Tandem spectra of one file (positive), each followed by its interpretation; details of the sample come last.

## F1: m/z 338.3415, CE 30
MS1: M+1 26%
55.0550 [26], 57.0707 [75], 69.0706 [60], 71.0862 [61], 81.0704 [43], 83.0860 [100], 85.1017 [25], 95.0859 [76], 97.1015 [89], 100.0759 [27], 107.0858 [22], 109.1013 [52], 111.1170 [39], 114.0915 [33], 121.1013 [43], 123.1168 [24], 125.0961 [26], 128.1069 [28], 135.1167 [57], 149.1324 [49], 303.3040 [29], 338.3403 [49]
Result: Lipid FA 22:1 amide (C22H43NO, [M+H]+), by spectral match. Double-bond position and branching are not determined. Class: fatty acid amide. Eluted at 1436 s.
Peak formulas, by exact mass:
  55.0550 C4H7+
  57.0707 C4H9+
  69.0706 C5H9+
  71.0862 C5H11+
  81.0704 C6H9+
  83.0860 C6H11+
  85.1017 C6H13+
  95.0859 C7H11+
  97.1015 C7H13+
  100.0759 C5H10NO+
  107.0858 C8H11+
  109.1013 C8H13+
  111.1170 C8H15+
  114.0915 C6H12NO+
  121.1013 C9H13+
  125.0961 C8H13O+
  128.1069 C7H14NO+
  135.1167 C10H15+
  149.1324 C11H17+ (loss of C11H27NO)
  303.3040 C22H39+ (loss of H2O + NH3)
  338.3403 precursor

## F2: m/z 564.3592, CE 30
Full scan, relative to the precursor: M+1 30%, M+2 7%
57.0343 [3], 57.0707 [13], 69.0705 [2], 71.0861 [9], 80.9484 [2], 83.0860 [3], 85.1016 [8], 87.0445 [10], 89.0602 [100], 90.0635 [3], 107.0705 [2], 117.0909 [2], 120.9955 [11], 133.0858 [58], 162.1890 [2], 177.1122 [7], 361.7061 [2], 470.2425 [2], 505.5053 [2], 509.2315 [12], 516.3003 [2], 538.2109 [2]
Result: dodecaethylene glycol, OCCOCCOCCOCCOCCOCCOCCOCCOCCOCCOCCOCCO; C24H50O13, [M+NH4]+. No standard was run. Likely class: Organooxygen compounds. Eluted at 1438 s.
Possible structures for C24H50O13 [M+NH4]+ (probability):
  dodecaethylene glycol, OCCOCCOCCOCCOCCOCCOCCOCCOCCOCCOCCOCCO: 93%
  something else: 7%
Peak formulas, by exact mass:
  57.0707 C4H9+
  71.0861 C5H11+
  85.1016 C6H13+
  87.0445 C4H7O2+
  89.0602 C4H9O2+ from *CCOCCO
  133.0858 C6H13O3+ from *CCOCCOCCO
  177.1122 C8H17O4+ from *CCOCCOCCOCCO

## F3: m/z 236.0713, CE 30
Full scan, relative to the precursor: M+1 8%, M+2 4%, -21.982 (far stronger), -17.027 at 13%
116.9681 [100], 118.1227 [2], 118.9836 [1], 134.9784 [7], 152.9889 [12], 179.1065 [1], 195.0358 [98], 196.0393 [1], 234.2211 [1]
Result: No annotation. Eluted at 1439 s.

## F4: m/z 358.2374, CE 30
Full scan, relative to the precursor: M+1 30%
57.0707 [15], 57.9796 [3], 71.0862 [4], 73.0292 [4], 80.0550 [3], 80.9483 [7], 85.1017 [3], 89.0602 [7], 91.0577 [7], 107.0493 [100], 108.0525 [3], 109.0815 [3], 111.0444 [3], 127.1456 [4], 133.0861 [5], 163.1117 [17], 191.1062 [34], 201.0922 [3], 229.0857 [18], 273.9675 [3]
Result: Likely formula C22H28O3 ([M+NH4]+, ion C22H32NO3+). Eluted at 1445 s.
Possible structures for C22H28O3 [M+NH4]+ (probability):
  (4-tert-butylphenyl) 2-(4-tert-butylphenoxy)acetate, CC(C)(C)c1ccc(OCC(=O)Oc2ccc(C(C)(C)C)cc2)cc1: 6%
  CC(C)(C)c1cc(Cc2ccc(OC=O)c(C(C)(C)C)c2)ccc1O (in silico): 5%
  something else: 89%
Peak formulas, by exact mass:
  57.0707 C4H9+
  71.0862 C5H11+
  107.0493 C7H7O+
  163.1117 C11H15O+ (loss of C11H17NO2)
  191.1062 C12H15O2+ (loss of C10H17NO)
  229.0857 C14H13O3+ (loss of C8H19N)

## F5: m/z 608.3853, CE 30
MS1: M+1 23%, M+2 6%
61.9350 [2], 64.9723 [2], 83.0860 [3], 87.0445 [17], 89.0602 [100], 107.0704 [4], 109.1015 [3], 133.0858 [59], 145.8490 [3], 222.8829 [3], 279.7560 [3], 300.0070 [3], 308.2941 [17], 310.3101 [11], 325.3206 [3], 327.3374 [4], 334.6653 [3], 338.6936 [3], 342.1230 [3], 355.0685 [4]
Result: HO-PEG13-OH, OCCOCCOCCOCCOCCOCCOCCOCCOCCOCCOCCOCCOCCO; C26H54O14, [M+NH4]+. No standard was run. Eluted at 1445 s.
Possible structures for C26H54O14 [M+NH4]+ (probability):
  HO-PEG13-OH, OCCOCCOCCOCCOCCOCCOCCOCCOCCOCCOCCOCCOCCO: 92%
  something else: 8%
Peak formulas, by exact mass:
  87.0445 C4H7O2+
  89.0602 C4H9O2+ from *CCOCCO
  133.0858 C6H13O3+ from *CCOCCOCCO
  310.3101 C20H40NO+

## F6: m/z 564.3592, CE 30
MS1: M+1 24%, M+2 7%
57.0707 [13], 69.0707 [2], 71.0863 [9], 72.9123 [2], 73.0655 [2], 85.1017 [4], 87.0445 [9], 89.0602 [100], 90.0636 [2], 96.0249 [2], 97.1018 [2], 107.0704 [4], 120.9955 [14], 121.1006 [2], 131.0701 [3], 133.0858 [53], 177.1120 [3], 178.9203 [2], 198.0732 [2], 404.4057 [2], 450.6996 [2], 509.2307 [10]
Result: dodecaethylene glycol, OCCOCCOCCOCCOCCOCCOCCOCCOCCOCCOCCOCCO; C24H50O13, [M+NH4]+. No standard was run. Eluted at 1448 s.
Possible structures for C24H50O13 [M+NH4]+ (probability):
  dodecaethylene glycol, OCCOCCOCCOCCOCCOCCOCCOCCOCCOCCOCCOCCO: 93%
  something else: 7%
Peak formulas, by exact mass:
  57.0707 C4H9+
  71.0863 C5H11+
  87.0445 C4H7O2+
  89.0602 C4H9O2+ from *CCOCCO
  133.0858 C6H13O3+ from *CCOCCOCCO

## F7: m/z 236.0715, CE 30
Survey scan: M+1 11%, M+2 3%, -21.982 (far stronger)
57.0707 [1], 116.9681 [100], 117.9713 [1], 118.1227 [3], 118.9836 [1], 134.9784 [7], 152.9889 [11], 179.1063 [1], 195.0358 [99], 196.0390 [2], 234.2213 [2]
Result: Unknown. Eluted at 1449 s.

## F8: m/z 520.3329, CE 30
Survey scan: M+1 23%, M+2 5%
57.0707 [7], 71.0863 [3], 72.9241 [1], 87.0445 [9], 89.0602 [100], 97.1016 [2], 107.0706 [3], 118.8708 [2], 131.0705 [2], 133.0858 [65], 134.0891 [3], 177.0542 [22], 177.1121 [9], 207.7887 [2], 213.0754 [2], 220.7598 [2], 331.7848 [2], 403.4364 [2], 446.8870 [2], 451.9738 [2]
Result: C22H46O12, [M+NH4]+: undecaethylene glycol or an isomer (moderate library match). OCCOCCOCCOCCOCCOCCOCCOCCOCCOCCOCCO. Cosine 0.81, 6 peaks. Eluted at 1451 s.
Peak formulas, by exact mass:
  87.0445 C4H7O2+
  89.0602 C4H9O2+
  131.0705 C6H11O3+
  133.0858 C6H13O3+
  177.1121 C8H17O4+

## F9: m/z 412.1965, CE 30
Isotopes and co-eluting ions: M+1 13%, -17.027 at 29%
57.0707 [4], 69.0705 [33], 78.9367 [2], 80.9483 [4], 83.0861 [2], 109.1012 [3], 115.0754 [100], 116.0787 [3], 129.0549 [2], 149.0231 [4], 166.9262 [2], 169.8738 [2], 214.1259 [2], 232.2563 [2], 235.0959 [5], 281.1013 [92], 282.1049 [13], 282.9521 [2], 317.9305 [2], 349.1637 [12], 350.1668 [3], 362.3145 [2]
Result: Likely formula C20H26O8 ([M+NH4]+, ion C20H30NO8+). Likely class: Benzene and substituted derivatives. Eluted at 1452 s.
Peak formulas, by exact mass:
  69.0705 C5H9+
  115.0754 C6H11O2+

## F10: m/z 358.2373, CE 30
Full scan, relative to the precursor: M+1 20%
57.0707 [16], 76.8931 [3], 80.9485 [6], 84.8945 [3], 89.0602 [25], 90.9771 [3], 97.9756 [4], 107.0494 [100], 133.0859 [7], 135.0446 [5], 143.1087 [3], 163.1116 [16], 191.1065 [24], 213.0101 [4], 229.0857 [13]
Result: Likely formula C22H28O3 ([M+NH4]+, ion C22H32NO3+). Eluted at 1455 s.
Possible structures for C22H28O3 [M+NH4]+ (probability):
  (4-tert-butylphenyl) 2-(4-tert-butylphenoxy)acetate, CC(C)(C)c1ccc(OCC(=O)Oc2ccc(C(C)(C)C)cc2)cc1: 6%
  CC(C)(C)c1cc(Cc2ccc(OC=O)c(C(C)(C)C)c2)ccc1O (in silico): 5%
  something else: 89%
Peak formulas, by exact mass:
  57.0707 C4H9+
  107.0494 C7H7O+
  135.0446 C8H7O2+
  163.1116 C11H15O+ (loss of C11H17NO2)
  191.1065 C12H15O2+ (loss of C10H17NO)
  229.0857 C14H13O3+ (loss of C8H19N)

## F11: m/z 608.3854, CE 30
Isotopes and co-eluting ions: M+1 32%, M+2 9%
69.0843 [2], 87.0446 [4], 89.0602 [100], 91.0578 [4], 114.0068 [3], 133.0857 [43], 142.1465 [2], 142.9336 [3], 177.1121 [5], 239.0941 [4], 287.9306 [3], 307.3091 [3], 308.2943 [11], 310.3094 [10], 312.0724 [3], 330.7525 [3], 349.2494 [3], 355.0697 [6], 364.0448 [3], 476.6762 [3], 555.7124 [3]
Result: HO-PEG13-OH, OCCOCCOCCOCCOCCOCCOCCOCCOCCOCCOCCOCCOCCO; C26H54O14, [M+NH4]+. No standard was run. Likely class: Organooxygen compounds. Eluted at 1456 s.
Possible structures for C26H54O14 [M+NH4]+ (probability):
  HO-PEG13-OH, OCCOCCOCCOCCOCCOCCOCCOCCOCCOCCOCCOCCOCCO: 93%
  something else: 7%
Peak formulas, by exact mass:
  89.0602 C4H9O2+ from *CCOCCO
  133.0857 C6H13O3+ from *CCOCCOCCO
  177.1121 C8H17O4+ from *CCOCCOCCOCCO
  308.2943 C20H38NO+

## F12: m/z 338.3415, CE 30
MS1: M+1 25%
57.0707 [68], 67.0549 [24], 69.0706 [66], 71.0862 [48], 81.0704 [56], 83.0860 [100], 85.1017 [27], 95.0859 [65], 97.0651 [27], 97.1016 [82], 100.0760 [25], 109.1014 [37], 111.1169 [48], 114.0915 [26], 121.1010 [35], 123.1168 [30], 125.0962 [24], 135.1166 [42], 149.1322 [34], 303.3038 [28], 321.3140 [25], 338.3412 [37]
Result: [M+H]+ of FA 22:1 amide, C22H43NO; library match, given at the level the spectrum supports. Double-bond position and branching are not determined. (fatty acid amide). Eluted at 1457 s.
Peak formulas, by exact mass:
  57.0707 C4H9+
  67.0549 C5H7+
  69.0706 C5H9+
  71.0862 C5H11+
  81.0704 C6H9+
  83.0860 C6H11+
  85.1017 C6H13+
  95.0859 C7H11+
  97.0651 C6H9O+
  97.1016 C7H13+
  100.0760 C5H10NO+
  109.1014 C8H13+
  111.1169 C8H15+
  114.0915 C6H12NO+
  121.1010 C9H13+
  125.0962 C8H13O+
  135.1166 C10H15+
  149.1322 C11H17+ (loss of C11H27NO)
  338.3412 precursor

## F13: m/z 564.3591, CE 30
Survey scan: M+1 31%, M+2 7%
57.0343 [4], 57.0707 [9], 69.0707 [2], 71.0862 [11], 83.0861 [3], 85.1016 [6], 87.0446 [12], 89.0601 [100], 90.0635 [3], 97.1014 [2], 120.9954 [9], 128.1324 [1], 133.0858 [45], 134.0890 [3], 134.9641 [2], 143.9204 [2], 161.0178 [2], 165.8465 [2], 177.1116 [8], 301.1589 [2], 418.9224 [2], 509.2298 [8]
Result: dodecaethylene glycol, OCCOCCOCCOCCOCCOCCOCCOCCOCCOCCOCCOCCO; C24H50O13, [M+NH4]+. No standard was run. Eluted at 1458 s.
Possible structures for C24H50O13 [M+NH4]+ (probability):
  dodecaethylene glycol, OCCOCCOCCOCCOCCOCCOCCOCCOCCOCCOCCOCCO: 92%
  something else: 8%
Peak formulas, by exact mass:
  57.0707 C4H9+
  71.0862 C5H11+
  85.1016 C6H13+
  87.0446 C4H7O2+
  89.0601 C4H9O2+ from *CCOCCO
  133.0858 C6H13O3+ from *CCOCCOCCO
  177.1116 C8H17O4+ from *CCOCCOCCOCCO

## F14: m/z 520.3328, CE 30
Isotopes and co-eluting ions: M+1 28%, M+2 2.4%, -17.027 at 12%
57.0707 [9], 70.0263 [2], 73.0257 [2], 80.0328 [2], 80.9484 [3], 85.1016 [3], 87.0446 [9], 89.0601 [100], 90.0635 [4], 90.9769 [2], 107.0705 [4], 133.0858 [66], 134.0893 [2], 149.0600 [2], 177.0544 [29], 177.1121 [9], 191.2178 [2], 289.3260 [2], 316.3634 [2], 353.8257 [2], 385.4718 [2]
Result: [M+NH4]+ of C22H46O12. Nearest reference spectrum undecaethylene glycol, OCCOCCOCCOCCOCCOCCOCCOCCOCCOCCOCCO; the fit is partial, so an isomer is as likely. Class: Organic oxygen compounds > Organooxygen compounds. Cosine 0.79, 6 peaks. Eluted at 1461 s.
Peak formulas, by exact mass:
  87.0446 C4H7O2+
  89.0601 C4H9O2+
  133.0858 C6H13O3+
  177.1121 C8H17O4+

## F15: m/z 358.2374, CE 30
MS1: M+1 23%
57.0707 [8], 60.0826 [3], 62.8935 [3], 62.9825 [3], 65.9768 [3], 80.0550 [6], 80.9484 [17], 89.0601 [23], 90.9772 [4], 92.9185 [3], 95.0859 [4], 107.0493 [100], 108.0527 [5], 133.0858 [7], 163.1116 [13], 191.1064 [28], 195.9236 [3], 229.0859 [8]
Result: Likely formula C22H28O3 ([M+NH4]+, ion C22H32NO3+). Eluted at 1466 s.
Possible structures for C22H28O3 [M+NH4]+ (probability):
  (4-tert-butylphenyl) 2-(4-tert-butylphenoxy)acetate, CC(C)(C)c1ccc(OCC(=O)Oc2ccc(C(C)(C)C)cc2)cc1: 6%
  CC(C)(C)c1cc(Cc2ccc(OC=O)c(C(C)(C)C)c2)ccc1O (in silico): 5%
  something else: 89%
Peak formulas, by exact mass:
  57.0707 C4H9+
  107.0493 C7H7O+
  163.1116 C11H15O+ (loss of C11H17NO2)
  191.1064 C12H15O2+ (loss of C10H17NO)
  229.0859 C14H13O3+ (loss of C8H19N)

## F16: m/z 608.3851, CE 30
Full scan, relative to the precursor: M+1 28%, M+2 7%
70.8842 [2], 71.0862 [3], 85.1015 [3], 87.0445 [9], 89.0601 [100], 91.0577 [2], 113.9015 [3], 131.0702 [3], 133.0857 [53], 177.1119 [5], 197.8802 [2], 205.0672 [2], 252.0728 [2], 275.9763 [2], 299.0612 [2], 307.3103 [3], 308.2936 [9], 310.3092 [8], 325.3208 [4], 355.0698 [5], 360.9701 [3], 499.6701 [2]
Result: HO-PEG13-OH, OCCOCCOCCOCCOCCOCCOCCOCCOCCOCCOCCOCCOCCO; C26H54O14, [M+NH4]+. No standard was run. Likely class: Organooxygen compounds. Eluted at 1466 s.
Possible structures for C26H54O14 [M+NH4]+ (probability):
  HO-PEG13-OH, OCCOCCOCCOCCOCCOCCOCCOCCOCCOCCOCCOCCOCCO: 94%
  something else: 6%
Peak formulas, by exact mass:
  87.0445 C4H7O2+
  89.0601 C4H9O2+ from *CCOCCO
  133.0857 C6H13O3+ from *CCOCCOCCO
  177.1119 C8H17O4+ from *CCOCCOCCOCCO

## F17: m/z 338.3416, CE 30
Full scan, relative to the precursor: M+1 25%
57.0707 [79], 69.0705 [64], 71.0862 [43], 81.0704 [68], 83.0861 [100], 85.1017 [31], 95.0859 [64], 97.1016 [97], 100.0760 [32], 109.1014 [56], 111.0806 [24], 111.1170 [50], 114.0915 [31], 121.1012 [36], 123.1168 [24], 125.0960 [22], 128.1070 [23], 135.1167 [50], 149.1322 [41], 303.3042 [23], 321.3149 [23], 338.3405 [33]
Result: C22H43NO, seen as [M+H]+: FA 22:1 amide. The chain is known only by its carbons and double bonds. Eluted at 1467 s.
Peak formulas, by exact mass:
  57.0707 C4H9+
  69.0705 C5H9+
  71.0862 C5H11+
  81.0704 C6H9+
  83.0861 C6H11+
  85.1017 C6H13+
  95.0859 C7H11+
  97.1016 C7H13+
  100.0760 C5H10NO+
  109.1014 C8H13+
  111.0806 C7H11O+
  111.1170 C8H15+
  114.0915 C6H12NO+
  121.1012 C9H13+
  125.0960 C8H13O+
  128.1070 C7H14NO+
  135.1167 C10H15+
  149.1322 C11H17+ (loss of C11H27NO)
  303.3042 C22H39+ (loss of H2O + NH3)
  321.3149 C22H41O+ (loss of NH3)
  338.3405 precursor

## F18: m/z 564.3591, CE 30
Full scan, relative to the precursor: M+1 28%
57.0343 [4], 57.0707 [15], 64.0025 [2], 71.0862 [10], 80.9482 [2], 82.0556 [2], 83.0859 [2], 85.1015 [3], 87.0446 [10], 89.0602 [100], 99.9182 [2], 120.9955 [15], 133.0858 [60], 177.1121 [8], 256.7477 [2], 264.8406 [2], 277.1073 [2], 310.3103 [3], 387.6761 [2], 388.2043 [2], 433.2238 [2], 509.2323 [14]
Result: dodecaethylene glycol, OCCOCCOCCOCCOCCOCCOCCOCCOCCOCCOCCOCCO; C24H50O13, [M+NH4]+. No standard was run. Likely class: Organooxygen compounds. Eluted at 1469 s.
Possible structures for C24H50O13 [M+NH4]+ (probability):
  dodecaethylene glycol, OCCOCCOCCOCCOCCOCCOCCOCCOCCOCCOCCOCCO: 92%
  something else: 8%
Peak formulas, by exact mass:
  57.0707 C4H9+
  71.0862 C5H11+
  87.0446 C4H7O2+
  89.0602 C4H9O2+ from *CCOCCO
  133.0858 C6H13O3+ from *CCOCCOCCO
  177.1121 C8H17O4+ from *CCOCCOCCOCCO

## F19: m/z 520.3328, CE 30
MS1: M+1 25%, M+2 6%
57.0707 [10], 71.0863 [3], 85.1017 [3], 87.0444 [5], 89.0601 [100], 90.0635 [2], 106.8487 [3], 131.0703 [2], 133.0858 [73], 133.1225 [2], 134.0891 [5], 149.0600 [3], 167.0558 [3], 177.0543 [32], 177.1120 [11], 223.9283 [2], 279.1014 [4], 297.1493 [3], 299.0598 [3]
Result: undecaethylene glycol, OCCOCCOCCOCCOCCOCCOCCOCCOCCOCCOCCO; C22H46O12, [M+NH4]+. No standard was run. Likely class: Organooxygen compounds. Eluted at 1472 s.
Possible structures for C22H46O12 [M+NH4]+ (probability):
  undecaethylene glycol, OCCOCCOCCOCCOCCOCCOCCOCCOCCOCCOCCO: 93%
  something else: 7%
Peak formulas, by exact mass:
  57.0707 C4H9+
  87.0444 C4H7O2+
  89.0601 C4H9O2+ from *CCOCCO
  133.0858 C6H13O3+ from *CCOCCOCCO
  177.0543 C10H9O3+
  177.1120 C8H17O4+ from *CCOCCOCCOCCO

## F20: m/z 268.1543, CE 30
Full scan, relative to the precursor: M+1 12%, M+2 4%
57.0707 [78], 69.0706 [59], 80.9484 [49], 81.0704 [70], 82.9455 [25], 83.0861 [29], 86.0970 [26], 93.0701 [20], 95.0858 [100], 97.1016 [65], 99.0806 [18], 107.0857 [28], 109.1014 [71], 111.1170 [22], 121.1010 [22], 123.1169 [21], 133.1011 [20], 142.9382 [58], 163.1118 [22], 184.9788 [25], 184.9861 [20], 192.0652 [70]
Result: The ion is C14H22NO4+. Eluted at 1476 s.
Peak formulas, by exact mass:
  57.0707 C4H9+
  69.0706 C5H9+ (loss of C9H13NO4)
  81.0704 C6H9+ (loss of C8H13NO4)
  83.0861 C6H11+ (loss of C8H11NO4)
  93.0701 C7H9+ (loss of C7H13NO4)
  95.0858 C7H11+ (loss of C7H11NO4)
  97.1016 C7H13+ (loss of C7H9NO4)
  99.0806 C6H11O+ (loss of C8H11NO3)
  107.0857 C8H11+ (loss of C6H11NO4)
  109.1014 C8H13+ (loss of C6H9NO4)
  111.1170 C8H15+ (loss of C6H7NO4)
  121.1010 C9H13+ (loss of C5H9NO4)
  133.1011 C10H13+ (loss of C4H9NO4)
  163.1118 C11H15O+ (loss of C3H7NO3)

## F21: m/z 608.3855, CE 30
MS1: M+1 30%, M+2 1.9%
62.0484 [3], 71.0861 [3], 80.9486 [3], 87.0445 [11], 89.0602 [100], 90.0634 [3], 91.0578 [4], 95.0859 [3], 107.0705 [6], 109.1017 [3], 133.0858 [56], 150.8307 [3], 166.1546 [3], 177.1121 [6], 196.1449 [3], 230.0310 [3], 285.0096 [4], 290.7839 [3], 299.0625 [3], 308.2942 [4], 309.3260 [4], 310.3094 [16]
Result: HO-PEG13-OH, OCCOCCOCCOCCOCCOCCOCCOCCOCCOCCOCCOCCOCCO; C26H54O14, [M+NH4]+. No standard was run. Likely class: Organooxygen compounds. Eluted at 1476 s.
Possible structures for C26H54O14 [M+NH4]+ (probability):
  HO-PEG13-OH, OCCOCCOCCOCCOCCOCCOCCOCCOCCOCCOCCOCCOCCO: 93%
  something else: 7%
Peak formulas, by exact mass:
  87.0445 C4H7O2+
  89.0602 C4H9O2+ from *CCOCCO
  107.0705 C4H11O3+ from *OCCOCCO
  133.0858 C6H13O3+ from *CCOCCOCCO
  177.1121 C8H17O4+ from *CCOCCOCCOCCO
  308.2942 C20H38NO+

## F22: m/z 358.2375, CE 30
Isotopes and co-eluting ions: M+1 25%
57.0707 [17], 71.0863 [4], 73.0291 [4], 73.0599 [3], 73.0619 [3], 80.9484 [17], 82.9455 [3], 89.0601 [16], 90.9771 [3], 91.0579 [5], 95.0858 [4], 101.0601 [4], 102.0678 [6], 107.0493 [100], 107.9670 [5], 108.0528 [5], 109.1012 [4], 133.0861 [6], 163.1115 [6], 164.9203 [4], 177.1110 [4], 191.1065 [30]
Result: Likely formula C22H28O3 ([M+NH4]+, ion C22H32NO3+). Eluted at 1476 s.
Possible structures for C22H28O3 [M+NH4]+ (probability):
  (4-tert-butylphenyl) 2-(4-tert-butylphenoxy)acetate, CC(C)(C)c1ccc(OCC(=O)Oc2ccc(C(C)(C)C)cc2)cc1: 6%
  CC(C)(C)c1cc(Cc2ccc(OC=O)c(C(C)(C)C)c2)ccc1O (in silico): 5%
  something else: 89%
Peak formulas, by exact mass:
  57.0707 C4H9+
  71.0863 C5H11+
  73.0291 C3H5O2+
  101.0601 C5H9O2+
  107.0493 C7H7O+
  109.1012 C8H13+
  163.1115 C11H15O+ (loss of C11H17NO2)
  191.1065 C12H15O2+ (loss of C10H17NO)

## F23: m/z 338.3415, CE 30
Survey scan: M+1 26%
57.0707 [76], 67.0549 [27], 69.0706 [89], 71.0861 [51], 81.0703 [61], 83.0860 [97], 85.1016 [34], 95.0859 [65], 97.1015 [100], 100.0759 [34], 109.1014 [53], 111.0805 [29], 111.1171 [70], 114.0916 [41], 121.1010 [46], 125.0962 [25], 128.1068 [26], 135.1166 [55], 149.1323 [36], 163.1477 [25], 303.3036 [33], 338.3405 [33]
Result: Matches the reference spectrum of FA 22:1 amide: C22H43NO, ion [M+H]+. Double-bond position and branching are not determined. Belongs to fatty acid amide. Eluted at 1478 s.
Peak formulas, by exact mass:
  57.0707 C4H9+
  67.0549 C5H7+
  69.0706 C5H9+
  71.0861 C5H11+
  81.0703 C6H9+
  83.0860 C6H11+
  85.1016 C6H13+
  95.0859 C7H11+
  97.1015 C7H13+
  100.0759 C5H10NO+
  109.1014 C8H13+
  111.0805 C7H11O+
  111.1171 C8H15+
  114.0916 C6H12NO+
  121.1010 C9H13+
  125.0962 C8H13O+
  128.1068 C7H14NO+
  135.1166 C10H15+
  149.1323 C11H17+ (loss of C11H27NO)
  163.1477 C12H19+ (loss of C10H25NO)
  338.3405 precursor

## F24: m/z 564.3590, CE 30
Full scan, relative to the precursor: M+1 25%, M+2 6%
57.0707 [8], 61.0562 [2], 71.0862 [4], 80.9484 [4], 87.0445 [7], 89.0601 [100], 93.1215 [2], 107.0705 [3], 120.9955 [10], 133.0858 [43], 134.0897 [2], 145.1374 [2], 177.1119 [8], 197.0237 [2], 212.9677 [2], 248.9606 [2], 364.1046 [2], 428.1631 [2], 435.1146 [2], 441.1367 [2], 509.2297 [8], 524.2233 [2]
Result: dodecaethylene glycol, OCCOCCOCCOCCOCCOCCOCCOCCOCCOCCOCCOCCO; C24H50O13, [M+NH4]+. No standard was run. Likely class: Organooxygen compounds. Eluted at 1479 s.
Possible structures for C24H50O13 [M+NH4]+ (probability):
  dodecaethylene glycol, OCCOCCOCCOCCOCCOCCOCCOCCOCCOCCOCCOCCO: 93%
  something else: 7%
Peak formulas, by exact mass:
  57.0707 C4H9+
  71.0862 C5H11+
  87.0445 C4H7O2+
  89.0601 C4H9O2+ from *CCOCCO
  133.0858 C6H13O3+ from *CCOCCOCCO
  177.1119 C8H17O4+ from *CCOCCOCCOCCO

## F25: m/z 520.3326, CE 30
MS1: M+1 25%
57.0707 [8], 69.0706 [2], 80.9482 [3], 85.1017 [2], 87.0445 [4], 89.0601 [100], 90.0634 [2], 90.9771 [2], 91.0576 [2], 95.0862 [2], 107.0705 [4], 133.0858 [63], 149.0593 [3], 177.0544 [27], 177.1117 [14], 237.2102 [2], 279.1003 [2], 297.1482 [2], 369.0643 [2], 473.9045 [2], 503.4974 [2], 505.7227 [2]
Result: undecaethylene glycol, OCCOCCOCCOCCOCCOCCOCCOCCOCCOCCOCCO; C22H46O12, [M+NH4]+. No standard was run. Likely class: Organooxygen compounds. Eluted at 1482 s.
Possible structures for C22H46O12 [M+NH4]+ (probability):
  undecaethylene glycol, OCCOCCOCCOCCOCCOCCOCCOCCOCCOCCOCCO: 92%
  something else: 8%
Peak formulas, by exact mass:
  57.0707 C4H9+
  87.0445 C4H7O2+
  89.0601 C4H9O2+ from *CCOCCO
  133.0858 C6H13O3+ from *CCOCCOCCO
  177.0544 C10H9O3+
  177.1117 C8H17O4+ from *CCOCCOCCOCCO

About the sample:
Source: Cricetulus griseus
Instrument: Thermo Q Exactive Orbitrap
Extract: acidified chloroform/methanol (1:2)
Material: Golgi membrane from CHO cells
Run details: Golgi membrane sample; chromatography: Reversed phase; ACQUITY BEH C8 column (2.1 × 100 mm, 1.7 µm)
Study: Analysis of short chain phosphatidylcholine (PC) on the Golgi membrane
